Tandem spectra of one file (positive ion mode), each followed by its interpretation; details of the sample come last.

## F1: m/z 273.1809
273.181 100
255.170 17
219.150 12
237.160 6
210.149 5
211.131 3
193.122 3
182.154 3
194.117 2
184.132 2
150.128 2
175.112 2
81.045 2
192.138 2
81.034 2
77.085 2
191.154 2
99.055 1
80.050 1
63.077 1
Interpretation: Ion C13H25N2O4+, likely [M+H]+ of C13H24N2O4; structure open. tR 2.4 min.

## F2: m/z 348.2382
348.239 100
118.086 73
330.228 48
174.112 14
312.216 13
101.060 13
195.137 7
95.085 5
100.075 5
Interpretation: Ion C17H34NO6+, likely [M+H]+ of C17H33NO6; structure open. tR 2.7 min.

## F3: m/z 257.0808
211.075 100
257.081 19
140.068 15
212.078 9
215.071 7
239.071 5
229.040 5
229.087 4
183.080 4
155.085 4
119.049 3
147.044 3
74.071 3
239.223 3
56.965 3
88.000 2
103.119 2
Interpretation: Peaks explained: 239.071 C15H11O3+, 229.087 C14H13O3+, 215.071 C13H11O3+, 211.075 C14H11O2+. The ion is C15H13O4+. tR 2.9 min.

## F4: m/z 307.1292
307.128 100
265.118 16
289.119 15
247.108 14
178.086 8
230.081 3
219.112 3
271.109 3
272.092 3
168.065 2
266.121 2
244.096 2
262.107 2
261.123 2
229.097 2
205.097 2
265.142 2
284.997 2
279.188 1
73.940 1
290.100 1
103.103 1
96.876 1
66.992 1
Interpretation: Fragments: 289.119 C15H17N2O4+, 265.118 C13H17N2O4+. Ion C15H19N2O5+, likely [M+H]+ of C15H18N2O5; structure open. tR 2.7 min.

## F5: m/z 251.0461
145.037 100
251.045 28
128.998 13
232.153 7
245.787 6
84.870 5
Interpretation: Assigned ions: 145.037 C6H6N2NaO+, 128.998 C3H6NaO2S+. The ion is C9H12N2NaO3S+. tR 0.6 min.

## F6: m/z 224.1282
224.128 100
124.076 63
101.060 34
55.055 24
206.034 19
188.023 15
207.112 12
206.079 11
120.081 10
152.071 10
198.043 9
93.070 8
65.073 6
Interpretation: The ion is C12H18NO3+. tR 0.6 min.

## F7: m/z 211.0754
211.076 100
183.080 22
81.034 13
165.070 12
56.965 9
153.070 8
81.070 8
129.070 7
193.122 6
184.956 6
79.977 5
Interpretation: Fragment formulas: 183.080 C13H11O+, 81.034 C5H5O+. The ion is C14H11O2+. tR 2.9 min.

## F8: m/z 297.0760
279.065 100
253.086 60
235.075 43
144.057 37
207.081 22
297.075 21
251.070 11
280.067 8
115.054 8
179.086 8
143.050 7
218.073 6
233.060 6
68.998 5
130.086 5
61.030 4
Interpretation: Peaks explained: 279.065 C17H11O4+, 253.086 C16H13O3+, 251.070 C16H11O3+, 235.075 C16H11O2+, 207.081 C15H11O+, 115.054 C9H7+. Ion C17H13O5+, likely [M+H]+ of C17H12O5; structure open. tR 2.2 min.

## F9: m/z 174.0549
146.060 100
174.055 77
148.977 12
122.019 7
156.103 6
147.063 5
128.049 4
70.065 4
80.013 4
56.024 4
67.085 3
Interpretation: Ion C10H8NO2+, likely [M+H]+ of C10H7NO2; structure open. tR 1.6 min.
Ranked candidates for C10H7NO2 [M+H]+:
2-quinolinecarboxylic acid, O=C(O)c1ccc2ccccc2n1: 0.26
none of these: 0.74

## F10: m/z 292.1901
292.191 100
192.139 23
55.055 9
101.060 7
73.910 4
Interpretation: The ion is C17H26NO3+. tR 2.9 min.

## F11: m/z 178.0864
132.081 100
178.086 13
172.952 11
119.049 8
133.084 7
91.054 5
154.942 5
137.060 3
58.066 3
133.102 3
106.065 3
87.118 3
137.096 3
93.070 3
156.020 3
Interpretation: Ion C10H12NO2+, likely [M+H]+ of C10H11NO2; structure open. tR 2.5 min.
Ranked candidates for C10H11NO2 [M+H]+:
1,2,3,4-Tetrahydroisoquinoline-3-carboxylic acid, O=C(O)C1Cc2ccccc2CN1: 0.11
O=C(O)C1NCCc2ccccc21: 0.03
none of these: 0.86

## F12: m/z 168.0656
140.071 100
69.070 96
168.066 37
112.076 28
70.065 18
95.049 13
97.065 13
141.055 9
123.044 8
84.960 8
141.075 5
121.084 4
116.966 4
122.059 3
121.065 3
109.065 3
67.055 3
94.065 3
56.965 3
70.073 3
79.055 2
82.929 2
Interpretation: The ion is C8H10NO3+. tR 0.6 min.

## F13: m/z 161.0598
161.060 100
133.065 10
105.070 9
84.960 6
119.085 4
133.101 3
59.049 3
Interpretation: The ion is C10H9O2+. tR 2.3 min.

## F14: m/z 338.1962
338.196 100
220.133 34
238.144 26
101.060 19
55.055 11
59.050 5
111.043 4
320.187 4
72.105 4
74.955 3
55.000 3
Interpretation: Assigned ions: 238.144 C13H20NO3+, 220.133 C13H18NO2+. The ion is C18H28NO5+. tR 3.0 min.
Ranked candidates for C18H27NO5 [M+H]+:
Neosarranicine, CC=C(C)C(=O)OC1CCN2CCC(COC(=O)C(=CC)CO)C12: 0.11
3,6-tigloyloxy-7-hydroxytropane, CC=C(C)C(=O)OC1CC2C(O)C(OC(=O)C(C)=CC)C(C1)N2C: 0.06
none of these: 0.83

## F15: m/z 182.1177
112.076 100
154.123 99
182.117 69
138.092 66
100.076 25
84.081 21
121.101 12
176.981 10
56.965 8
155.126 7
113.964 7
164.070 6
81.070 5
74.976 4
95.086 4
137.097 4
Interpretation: The ion is C10H16NO2+. tR 2.5 min.
Ranked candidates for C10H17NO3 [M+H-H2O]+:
5-(2-oxopiperidin-1-yl)pentanoic acid, O=C(O)CCCCN1CCCCC1=O: 0.44
none of these: 0.56

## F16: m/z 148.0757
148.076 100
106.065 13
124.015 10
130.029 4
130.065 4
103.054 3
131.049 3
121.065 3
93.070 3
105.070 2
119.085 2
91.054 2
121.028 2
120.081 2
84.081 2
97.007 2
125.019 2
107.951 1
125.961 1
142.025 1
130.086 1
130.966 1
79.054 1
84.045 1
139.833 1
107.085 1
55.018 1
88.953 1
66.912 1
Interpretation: The ion is C9H10NO+. tR 2.9 min.
Ranked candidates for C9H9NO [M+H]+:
O=C1CCc2ccccc2N1: 0.13
2,3-dihydro-1H-quinolin-4-one, O=C1CCNc2ccccc21: 0.04
Indole-3-carbinol, OCc1c[nH]c2ccccc12: 0.04
none of these: 0.79

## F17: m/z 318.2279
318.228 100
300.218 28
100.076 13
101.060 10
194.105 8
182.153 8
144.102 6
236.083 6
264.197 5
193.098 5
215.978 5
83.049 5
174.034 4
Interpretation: Ion C16H32NO5+, likely [M+H]+ of C16H31NO5; structure open. tR 2.9 min.

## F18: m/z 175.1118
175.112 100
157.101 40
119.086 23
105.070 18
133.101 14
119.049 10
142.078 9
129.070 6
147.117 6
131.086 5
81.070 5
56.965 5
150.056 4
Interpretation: The ion is C12H15O+. tR 2.6 min.

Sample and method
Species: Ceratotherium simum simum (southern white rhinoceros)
Mass spectrometer: Q Exactive
This injection: setting: zoo; sex: female; extract: methanol-water (1:1); method: C18 reverse phase, positive ESI, Q Exactive; latitude and longitude as deposited: 32.88 N, 117.23 W; health: healthy; material: feces
Title: SD Zoo - Rhino fecal samples 2019
Keywords: Rhino, fecal
